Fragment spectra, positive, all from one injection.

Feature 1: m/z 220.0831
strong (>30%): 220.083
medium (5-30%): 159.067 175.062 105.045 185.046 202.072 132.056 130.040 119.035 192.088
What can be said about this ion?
C9H9N5O2, [M+H]+: CCC(=O)c1cnc2[nH]c(N)nc(=O)c2n1 or an isomer (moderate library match). Elutes at 2.5 min.
Peak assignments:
  105.045 C6H5N2+
  130.040 C7H4N3+ (loss of C2H6N2O2)
  132.056 C7H6N3+ (loss of C2H4N2O2)
  159.067 C8H7N4+ (loss of CH3NO2)
  175.062 C8H7N4O+ (loss of CH3NO)
  185.046 C9H5N4O+ (loss of H2O + NH3)
  192.088 C8H10N5O+ (loss of CO)
  202.072 C9H8N5O+ (loss of H2O)
  220.083 C9H10N5O2+ precursor

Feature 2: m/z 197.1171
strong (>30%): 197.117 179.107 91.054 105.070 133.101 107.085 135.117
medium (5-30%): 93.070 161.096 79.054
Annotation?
Formula C11H16O3, ion [M+H]+. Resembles Loliolide (CC1(C)CC(O)CC2(C)OC(=O)C=C12) but not peak for peak; possibly an isomer. Elutes at 4.8 min.
Peak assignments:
  79.054 C6H7+
  91.054 C7H7+
  93.070 C7H9+
  105.070 C8H9+ (loss of C3H8O3)
  107.085 C8H11+ (loss of C3H6O3)
  133.101 C10H13+ (loss of CH2O2 + H2O)
  135.117 C10H15+ (loss of CH2O3)
  161.096 C11H13O+ (loss of 2 H2O)
  179.107 C11H15O2+ (loss of H2O)
  197.117 C11H17O3+ precursor

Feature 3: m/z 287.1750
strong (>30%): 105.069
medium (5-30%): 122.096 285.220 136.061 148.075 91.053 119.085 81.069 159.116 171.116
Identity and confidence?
Composition C17H23N2O2+; not identified further. Confidence 0.99. Elutes at 5.7 min.
Peak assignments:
  81.069 C6H9+
  91.053 C7H7+
  105.069 C8H9+
  119.085 C9H11+
  122.096 C8H12N+
  148.075 C9H10NO+
  159.116 C12H15+
  171.116 C13H15+

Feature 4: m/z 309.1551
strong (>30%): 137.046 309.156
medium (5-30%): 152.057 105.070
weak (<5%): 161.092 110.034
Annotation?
Likely formula C14H20N4O4 ([M+H]+, ion C14H21N4O4+). Confidence 0.96. Elutes at 6.0 min.
Ranked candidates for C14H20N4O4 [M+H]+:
  CCCCOc1ncnc2c1ncn2C1CC(O)C(CO)O1 (in silico): 0.06
  CCC(C)CC1OC(n2cnc3c(=O)[nH]cnc32)C(O)C1O: 0.05
  not listed: 0.89
Peak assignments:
  105.070 C8H9+
  110.034 C4H4N3O+
  137.046 C5H5N4O+
  152.057 C7H8N2O2+•
  161.092 C6H13N2O3+
  309.156 C14H21N4O4+ precursor

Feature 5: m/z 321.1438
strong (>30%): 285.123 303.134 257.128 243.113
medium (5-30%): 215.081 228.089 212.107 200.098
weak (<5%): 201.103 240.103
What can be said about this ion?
Tentative composition C16H21N2O5+. Confidence 0.59. Elutes at 6.4 min.
Peak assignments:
  212.107 C14H14NO+
  215.081 C12H11N2O2+
  228.089 C13H12N2O2+•
  240.103 C15H14NO2+ (loss of CH7NO3)
  243.113 C14H15N2O2+ (loss of C2H6O3)
  257.128 C15H17N2O2+ (loss of CH2O2 + H2O)
  285.123 C16H17N2O3+ (loss of 2 H2O)
  303.134 C16H19N2O4+ (loss of H2O)

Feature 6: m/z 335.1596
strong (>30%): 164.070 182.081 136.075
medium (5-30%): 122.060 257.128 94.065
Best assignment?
Composition C17H23N2O5+; not identified further. Confidence 0.97. Elutes at 6.6 min.
Ranked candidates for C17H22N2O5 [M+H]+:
  CC(=O)c1c(C)[nH]c(C(=O)N2CC3COCCC3(C(=O)O)C2)c1C: 0.34
  not listed: 0.66
Peak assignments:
  94.065 C6H8N+
  122.060 C7H8NO+
  136.075 C8H10NO+
  164.070 C9H10NO2+
  182.081 C9H12NO3+
  257.128 C15H17N2O2+ (loss of C2H6O3)

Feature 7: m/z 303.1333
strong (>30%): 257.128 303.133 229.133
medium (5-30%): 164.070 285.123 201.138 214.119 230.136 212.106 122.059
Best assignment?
Composition C16H19N2O4+; not identified further. Confidence 1.00. Elutes at 6.7 min.
Peak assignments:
  122.059 C7H8NO+
  164.070 C9H10NO2+
  201.138 C13H17N2+
  212.106 C14H14NO+ (loss of C2H5NO3)
  229.133 C14H17N2O+ (loss of C2H2O3)
  257.128 C15H17N2O2+ (loss of CH2O2)
  285.123 C16H17N2O3+ (loss of H2O)
  303.133 C16H19N2O4+ precursor

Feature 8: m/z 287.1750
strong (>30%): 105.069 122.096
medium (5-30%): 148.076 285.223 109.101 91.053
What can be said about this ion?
Composition C17H23N2O2+; not identified further. Confidence 0.99. Elutes at 6.7 min.
Peak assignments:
  105.069 C8H9+
  109.101 C8H13+
  122.096 C8H12N+
  148.076 C9H10NO+

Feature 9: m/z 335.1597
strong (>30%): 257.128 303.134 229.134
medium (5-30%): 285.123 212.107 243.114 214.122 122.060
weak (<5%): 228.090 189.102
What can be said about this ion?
Likely formula C17H22N2O5 ([M+H]+, ion C17H23N2O5+). Confidence 0.97. Elutes at 7.1 min.
Peak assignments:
  122.060 C7H8NO+
  212.107 C14H14NO+
  214.122 C14H16NO+
  229.134 C14H17N2O+
  257.128 C15H17N2O2+ (loss of C2H6O3)
  285.123 C16H17N2O3+ (loss of CH6O2)
  303.134 C16H19N2O4+ (loss of CH4O)

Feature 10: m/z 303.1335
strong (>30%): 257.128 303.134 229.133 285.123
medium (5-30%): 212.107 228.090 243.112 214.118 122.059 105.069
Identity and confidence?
Composition C16H19N2O4+; not identified further. Confidence 1.00. May be an in-source fragment of scan 9. Elutes at 7.1 min.
Peak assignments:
  105.069 C8H9+
  122.059 C7H8NO+
  212.107 C14H14NO+ (loss of C2H5NO3)
  228.090 C13H12N2O2+•
  229.133 C14H17N2O+ (loss of C2H2O3)
  243.112 C14H15N2O2+ (loss of C2H4O2)
  257.128 C15H17N2O2+ (loss of CH2O2)
  285.123 C16H17N2O3+ (loss of H2O)
  303.134 C16H19N2O4+ precursor

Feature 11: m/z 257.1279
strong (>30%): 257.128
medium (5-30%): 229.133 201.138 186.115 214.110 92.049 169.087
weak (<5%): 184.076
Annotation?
Composition C15H17N2O2+; not identified further. Confidence 0.96. Elutes at 7.5 min.
Peak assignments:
  92.049 C6H6N+
  169.087 C12H11N+•
  184.076 C12H10NO+ (loss of C3H7NO)
  186.115 C12H14N2+•
  201.138 C13H17N2+ (loss of C2O2)
  214.110 C13H14N2O+•
  229.133 C14H17N2O+ (loss of CO)
  257.128 C15H17N2O2+ precursor

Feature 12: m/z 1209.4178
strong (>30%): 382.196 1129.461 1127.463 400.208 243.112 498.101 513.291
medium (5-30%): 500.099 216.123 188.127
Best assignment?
Unknown. Elutes at 8.0 min.

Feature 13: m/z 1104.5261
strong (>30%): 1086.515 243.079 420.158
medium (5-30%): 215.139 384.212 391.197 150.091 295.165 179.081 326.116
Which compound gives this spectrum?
No annotation. Elutes at 8.4 min.

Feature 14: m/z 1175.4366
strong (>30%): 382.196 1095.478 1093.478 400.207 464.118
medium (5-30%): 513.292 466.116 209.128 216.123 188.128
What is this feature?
Not annotated. Elutes at 8.6 min.

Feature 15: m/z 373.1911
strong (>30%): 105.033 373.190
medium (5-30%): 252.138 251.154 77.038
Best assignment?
Likely formula C24H24N2O2 ([M+H]+, ion C24H25N2O2+). Likely class: Benzene and substituted derivatives. Confidence 0.98. Elutes at 10.6 min.
Ranked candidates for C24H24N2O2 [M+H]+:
  N-[2-[4-(2-benzamidoethyl)phenyl]ethyl]benzamide, O=C(NCCc1ccc(CCNC(=O)c2ccccc2)cc1)c1ccccc1: 0.12
  N-[2-[3-(2-benzamidoethyl)phenyl]ethyl]benzamide, O=C(NCCc1cccc(CCNC(=O)c2ccccc2)c1)c1ccccc1: 0.10
  O=C(NCCN(CCc1ccccc1)C(=O)c1ccccc1)c1ccccc1 (in silico): 0.03
  not listed: 0.75
Peak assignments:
  77.038 C6H5+
  105.033 C7H5O+
  251.154 C17H19N2+
  252.138 C17H18NO+
  373.190 C24H25N2O2+ precursor

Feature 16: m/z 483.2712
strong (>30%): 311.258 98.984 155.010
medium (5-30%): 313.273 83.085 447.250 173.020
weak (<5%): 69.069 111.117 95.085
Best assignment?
Likely formula C22H43O9P ([M+H]+, ion C22H44O9P+). Likely class: Glycerophospholipids. Confidence 0.95. Elutes at 11.0 min.
Peak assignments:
  69.069 C5H9+
  83.085 C6H11+
  98.984 H4O4P+
  111.117 C8H15+
  155.010 C3H8O5P+
  173.020 C3H10O6P+
  311.258 C19H35O3+
  313.273 C19H37O3+
  447.250 C22H40O7P+ (loss of 2 H2O)

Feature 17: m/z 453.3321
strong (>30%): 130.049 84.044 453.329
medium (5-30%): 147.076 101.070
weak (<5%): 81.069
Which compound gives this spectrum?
Composition C25H45N2O5+; not identified further. Likely class: Carboxylic acids and derivatives. Confidence 0.99. Elutes at 11.0 min.
Peak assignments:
  81.069 C6H9+
  84.044 C4H6NO+
  101.070 C4H9N2O+
  130.049 C5H8NO3+
  147.076 C5H11N2O3+
  453.329 C25H45N2O5+ precursor

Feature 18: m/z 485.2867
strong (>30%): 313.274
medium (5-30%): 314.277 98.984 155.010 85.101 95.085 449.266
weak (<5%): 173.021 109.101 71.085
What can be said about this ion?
C22H45O9P, [M+H]+: LPG 16:0 or an isomer (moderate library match). Belongs to lysophosphatidylglycerol. Elutes at 11.2 min.
Peak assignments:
  109.101 C8H13+
  155.010 C3H8O5P+
  173.021 C3H10O6P+
  313.274 C19H37O3+
  449.266 C22H42O7P+ (loss of 2 H2O)

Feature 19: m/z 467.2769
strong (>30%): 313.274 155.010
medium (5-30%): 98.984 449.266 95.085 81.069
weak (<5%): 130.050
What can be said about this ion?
Composition C22H44O8P+; not identified further. Likely class: Glycerophospholipids. Confidence 0.95. Elutes at 11.2 min.
Peak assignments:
  81.069 C6H9+
  95.085 C7H11+
  98.984 H4O4P+
  155.010 C3H8O5P+
  313.274 C19H37O3+
  449.266 C22H42O7P+ (loss of H2O)

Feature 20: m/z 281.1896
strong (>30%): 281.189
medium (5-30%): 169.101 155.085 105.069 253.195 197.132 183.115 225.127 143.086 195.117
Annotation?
Composition C20H25O+; not identified further. Confidence 1.00. Elutes at 11.7 min.
Peak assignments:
  105.069 C8H9+
  143.086 C11H11+
  155.085 C12H11+
  169.101 C13H13+
  195.117 C15H15+ (loss of C5H10O)
  197.132 C15H17+ (loss of C5H8O)
  225.127 C16H17O+ (loss of C4H8)
  253.195 C19H25+ (loss of CO)
  281.189 C20H25O+ precursor

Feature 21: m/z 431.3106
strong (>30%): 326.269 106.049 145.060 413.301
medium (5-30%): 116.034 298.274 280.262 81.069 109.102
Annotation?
Likely formula C22H42N2O6 ([M+H]+, ion C22H43N2O6+). Confidence 0.96. Elutes at 12.9 min.
Ranked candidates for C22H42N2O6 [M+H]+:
  N-3-hydroxy-13-methyl-hexadecanoyl glycyl-serine, CC(C)CCCCCCCCCCCC(O)CC(=O)NCC(=O)NC(CO)C(=O)O: 0.30
  CCCCCCCCCCCCCCC(O)CC(=O)NCC(=O)NC(CO)C(=O)O (in silico): 0.03
  CCCC(C)CCCCCCCCCC(O)CC(=O)NCC(=O)NC(CO)C(=O)O: 0.03
  not listed: 0.64
Peak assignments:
  81.069 C6H9+
  106.049 C3H8NO3+
  116.034 C4H6NO3+
  145.060 C5H9N2O3+
  280.262 C18H34NO+
  298.274 C18H36NO2+
  326.269 C19H36NO3+
  413.301 C22H41N2O5+ (loss of H2O)

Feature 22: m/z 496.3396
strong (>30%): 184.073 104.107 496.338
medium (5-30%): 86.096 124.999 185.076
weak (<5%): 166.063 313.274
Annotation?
LPC 16:0, C24H50NO7P, [M+H]+; lysophosphatidylcholine by its class-specific fragments. Elutes at 13.5 min.
Peak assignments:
  86.096 C5H12N+
  104.107 C5H14NO+
  124.999 C2H6O4P+
  166.063 C5H13NO3P+
  184.073 C5H15NO4P+
  496.338 C24H51NO7P+ precursor

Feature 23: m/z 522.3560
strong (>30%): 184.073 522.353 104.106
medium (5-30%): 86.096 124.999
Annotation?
Composition C26H53NO7P+; not identified further. Confidence 1.00. Elutes at 13.7 min.
Peak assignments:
  86.096 C5H12N+
  104.106 C5H14NO+
  124.999 C2H6O4P+
  184.073 C5H15NO4P+
  522.353 C26H53NO7P+ precursor

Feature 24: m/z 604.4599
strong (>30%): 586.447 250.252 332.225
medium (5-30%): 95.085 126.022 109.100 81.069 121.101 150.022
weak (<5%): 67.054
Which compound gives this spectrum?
Likely formula C33H65NO6S ([M+H]+, ion C33H66NO6S+). Confidence 0.95. Elutes at 13.8 min.
Ranked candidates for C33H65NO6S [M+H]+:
  CC(C)CCCCCCCCCC=CC(O)C(CS(=O)(=O)O)NC(=O)C(O)CCCCCCCCCCCC(C)C (in silico): 0.21
  CCCCCCCCCCCCC=CC(O)C(CS(=O)(=O)O)NC(=O)C(O)CCCCCCCCCCCCCC: 0.07
  not listed: 0.72
Peak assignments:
  67.054 C5H7+
  81.069 C6H9+
  95.085 C7H11+
  109.100 C8H13+
  121.101 C9H13+
  126.022 C2H8NO3S+
  150.022 C4H8NO3S+
  250.252 C17H32N+
  332.225 C17H34NO3S+
  586.447 C33H64NO5S+ (loss of H2O)

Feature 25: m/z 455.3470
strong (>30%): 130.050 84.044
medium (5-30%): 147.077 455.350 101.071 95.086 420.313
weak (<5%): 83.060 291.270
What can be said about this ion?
Likely formula C25H46N2O5 ([M+H]+, ion C25H47N2O5+). Likely class: Carboxylic acids and derivatives. Confidence 0.90. Elutes at 14.0 min.
Peak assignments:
  83.060 C4H7N2+
  84.044 C4H6NO+
  95.086 C7H11+
  101.071 C4H9N2O+
  130.050 C5H8NO3+
  455.350 C25H47N2O5+ precursor

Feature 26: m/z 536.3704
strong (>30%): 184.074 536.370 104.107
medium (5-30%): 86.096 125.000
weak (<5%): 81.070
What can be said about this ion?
Level 3: LPC 19:1 | C27H54NO7P | [M+H]+. Elutes at 14.5 min.
Peak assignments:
  81.070 C6H9+
  86.096 C5H12N+
  104.107 C5H14NO+
  125.000 C2H6O4P+
  184.074 C5H15NO4P+
  536.370 C27H55NO7P+ precursor

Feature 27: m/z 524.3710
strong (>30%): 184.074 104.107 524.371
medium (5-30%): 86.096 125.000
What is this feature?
Fragments are those of a lysophosphatidylcholine. Mass fits LPC 18:0, C26H54NO7P, as [M+H]+. The spectrum gives chain length, not branching or attachment site. Elutes at 14.9 min.
Peak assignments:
  86.096 C5H12N+
  104.107 C5H14NO+
  125.000 C2H6O4P+
  184.074 C5H15NO4P+
  524.371 C26H55NO7P+ precursor

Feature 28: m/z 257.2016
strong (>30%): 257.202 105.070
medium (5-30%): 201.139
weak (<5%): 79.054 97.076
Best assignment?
Likely formula C17H24N2 ([M+H]+, ion C17H25N2+). Confidence 0.90. Elutes at 15.0 min.
Peak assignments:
  79.054 C6H7+
  97.076 C5H9N2+
  105.070 C8H9+
  201.139 C13H17N2+ (loss of C4H8)
  257.202 C17H25N2+ precursor

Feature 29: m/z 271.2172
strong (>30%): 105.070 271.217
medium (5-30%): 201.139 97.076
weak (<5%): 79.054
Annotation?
Composition C18H27N2+; not identified further. Confidence 0.97. Elutes at 15.2 min.
Peak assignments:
  79.054 C6H7+
  97.076 C5H9N2+
  105.070 C8H9+
  201.139 C13H17N2+ (loss of C5H10)
  271.217 C18H27N2+ precursor

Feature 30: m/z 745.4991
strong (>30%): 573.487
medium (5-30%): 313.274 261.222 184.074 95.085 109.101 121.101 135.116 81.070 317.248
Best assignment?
Likely formula C40H73O10P ([M+H]+, ion C40H74O10P+). Likely class: Glycerophospholipids. Confidence 0.97. Elutes at 15.5 min.
Peak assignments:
  81.070 C6H9+
  95.085 C7H11+
  109.101 C8H13+
  121.101 C9H13+
  135.116 C10H15+
  261.222 C18H29O+
  313.274 C19H37O3+
  317.248 C21H33O2+
  573.487 C37H65O4+

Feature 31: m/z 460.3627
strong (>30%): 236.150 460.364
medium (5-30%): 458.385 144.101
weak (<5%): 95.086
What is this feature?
Lipid: LDGTS 15:0 (C25H49NO6, [M+H]+). Elutes at 15.8 min.
Peak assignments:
  144.101 C7H14NO2+
  236.150 C10H22NO5+
  460.364 C25H50NO6+ precursor

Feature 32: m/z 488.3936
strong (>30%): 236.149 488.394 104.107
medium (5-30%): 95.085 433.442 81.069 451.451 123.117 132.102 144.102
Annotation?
LDGTS 17:0, C27H53NO6, [M+H]+; lyso-DGTS or lyso-DGTA betaine lipid by its class-specific fragments. Elutes at 17.3 min.
Peak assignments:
  81.069 C6H9+
  95.085 C7H11+
  123.117 C9H15+
  132.102 C6H14NO2+
  144.102 C7H14NO2+
  236.149 C10H22NO5+
  488.394 C27H54NO6+ precursor

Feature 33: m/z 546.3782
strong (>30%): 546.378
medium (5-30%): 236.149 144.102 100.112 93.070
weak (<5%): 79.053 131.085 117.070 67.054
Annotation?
LDGTS 22:6, C32H51NO6, [M+H]+; lyso-DGTS or lyso-DGTA betaine lipid by its class-specific fragments. Elutes at 17.7 min.
Peak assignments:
  67.054 C5H7+
  79.053 C6H7+
  93.070 C7H9+
  100.112 C6H14N+
  117.070 C9H9+
  131.085 C10H11+
  144.102 C7H14NO2+
  236.149 C10H22NO5+
  546.378 C32H52NO6+ precursor

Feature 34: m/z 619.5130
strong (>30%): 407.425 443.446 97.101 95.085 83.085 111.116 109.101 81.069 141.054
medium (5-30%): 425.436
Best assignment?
Likely formula C35H70O8 ([M+H]+, ion C35H71O8+). Confidence 0.95. Elutes at 17.9 min.
Peak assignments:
  81.069 C6H9+
  83.085 C6H11+
  95.085 C7H11+
  97.101 C7H13+
  109.101 C8H13+
  111.116 C8H15+
  141.054 C7H9O3+
  407.425 C28H55O+
  425.436 C28H57O2+
  443.446 C28H59O3+

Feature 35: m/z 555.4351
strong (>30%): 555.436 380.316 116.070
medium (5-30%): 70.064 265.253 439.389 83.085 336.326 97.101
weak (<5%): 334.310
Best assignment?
Composition C31H59N2O6+; not identified further. Confidence 0.93. Elutes at 18.6 min.
Peak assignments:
  70.064 C4H8N+
  83.085 C6H11+
  97.101 C7H13+
  116.070 C5H10NO2+
  265.253 C18H33O+
  334.310 C22H40NO+
  336.326 C22H42NO+
  380.316 C23H42NO3+
  439.389 C26H51N2O3+
  555.436 C31H59N2O6+ precursor

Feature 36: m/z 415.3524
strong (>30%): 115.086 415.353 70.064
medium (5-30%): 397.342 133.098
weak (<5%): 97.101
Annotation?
Likely formula C23H46N2O4 ([M+H]+, ion C23H47N2O4+). Confidence 0.99. Elutes at 18.8 min.
Ranked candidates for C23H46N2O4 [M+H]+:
  3-hydroxyoctadecanoyl ornithine, CCCCCCCCCCCCCCCC(O)CC(=O)NC(CCCN)C(=O)O: 0.26
  CCCCCCC(O)CCCCCCCCCCC(=O)NC(CCCN)C(=O)O (in silico): 0.06
  not listed: 0.68
Peak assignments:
  70.064 C4H8N+
  97.101 C7H13+
  115.086 C5H11N2O+
  133.098 C5H13N2O2+
  397.342 C23H45N2O3+ (loss of H2O)
  415.353 C23H47N2O4+ precursor

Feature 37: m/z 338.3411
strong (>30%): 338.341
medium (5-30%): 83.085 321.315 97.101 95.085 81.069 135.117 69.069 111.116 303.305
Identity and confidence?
[M+H]+ of C22H43NO. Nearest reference: FA 22:1 amide; the fit is partial. (fatty acid amide). Elutes at 19.0 min.
Peak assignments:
  69.069 C5H9+
  81.069 C6H9+
  83.085 C6H11+
  95.085 C7H11+
  97.101 C7H13+
  111.116 C8H15+
  135.117 C10H15+
  303.305 C22H39+ (loss of H2O + NH3)
  321.315 C22H41O+ (loss of NH3)
  338.341 C22H44NO+ precursor

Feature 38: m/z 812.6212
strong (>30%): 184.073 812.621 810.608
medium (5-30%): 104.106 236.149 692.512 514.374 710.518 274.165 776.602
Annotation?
No annotation. Elutes at 19.6 min.

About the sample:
Organism: Dichothrix
Instrument: impact II
Preparation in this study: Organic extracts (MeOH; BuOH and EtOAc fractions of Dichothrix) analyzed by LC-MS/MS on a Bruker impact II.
Extract: butanol
Dataset: Sea Urchin Feeding studies
Keywords: cyanobacteria, algae, sea urchin, molassamide, dictyol B
